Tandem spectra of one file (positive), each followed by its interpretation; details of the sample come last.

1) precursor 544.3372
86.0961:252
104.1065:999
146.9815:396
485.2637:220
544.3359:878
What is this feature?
C26H52NNaO7P+; most likely C26H52NO7P as [M+Na]+. No structure assigned. Class: Glycerophospholipids. RT = 784 s.
Fragment ions: 86.0961 C5H12N+; 104.1065 C5H14NO+; 146.9815 C2H5NaO4P+; 485.2637 C23H43NaO7P+ (C3H9N lost); 544.3359 C26H52NNaO7P+ (precursor)

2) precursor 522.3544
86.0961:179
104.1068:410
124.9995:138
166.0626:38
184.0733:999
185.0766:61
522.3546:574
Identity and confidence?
LPC 18:1, C26H52NO7P, [M+H]+; lysophosphatidylcholine by its class-specific fragments. The chain is known only by its carbons and double bonds. RT = 780 s.
Fragment ions: 86.0961 C5H12N+; 104.1068 C5H14NO+; 124.9995 C2H6O4P+; 184.0733 C5H15NO4P+; 522.3546 C26H53NO7P+ (precursor)

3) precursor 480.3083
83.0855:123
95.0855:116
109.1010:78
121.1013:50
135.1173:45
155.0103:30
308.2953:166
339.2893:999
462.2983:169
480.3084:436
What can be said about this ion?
Lipid: LPE 18:1 (C23H46NO7P, [M+H]+). Double-bond position and branching are not determined. RT = 777 s.
Fragment ions: 83.0855 C6H11+; 95.0855 C7H11+; 109.1010 C8H13+; 121.1013 C9H13+; 135.1173 C10H15+; 308.2953 C20H38NO+; 339.2893 C21H39O3+; 462.2983 C23H45NO6P+ (H2O lost); 480.3084 C23H47NO7P+ (precursor)

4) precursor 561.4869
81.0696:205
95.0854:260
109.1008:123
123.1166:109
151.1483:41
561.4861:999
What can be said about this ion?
Ion formula C36H65O4+; adduct and structure open. RT = 792 s.
Fragment ions: 81.0696 C6H9+; 95.0854 C7H11+; 109.1008 C8H13+; 123.1166 C9H15+; 151.1483 C11H19+; 561.4861 C36H65O4+ (precursor)

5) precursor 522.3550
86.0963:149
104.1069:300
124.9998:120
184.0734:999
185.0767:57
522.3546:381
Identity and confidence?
[M+H]+ of LPC 18:1, C26H52NO7P (rule-based lipid annotation). The chain is known only by its carbons and double bonds. RT = 779 s.
Fragment ions: 86.0963 C5H12N+; 104.1069 C5H14NO+; 124.9998 C2H6O4P+; 184.0734 C5H15NO4P+; 522.3546 C26H53NO7P+ (precursor)

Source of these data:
Species: Epibacterium
Instrument: impact II
Medium: broth
Extract: Lyophilized
Strain: Cnat-2-28
Title: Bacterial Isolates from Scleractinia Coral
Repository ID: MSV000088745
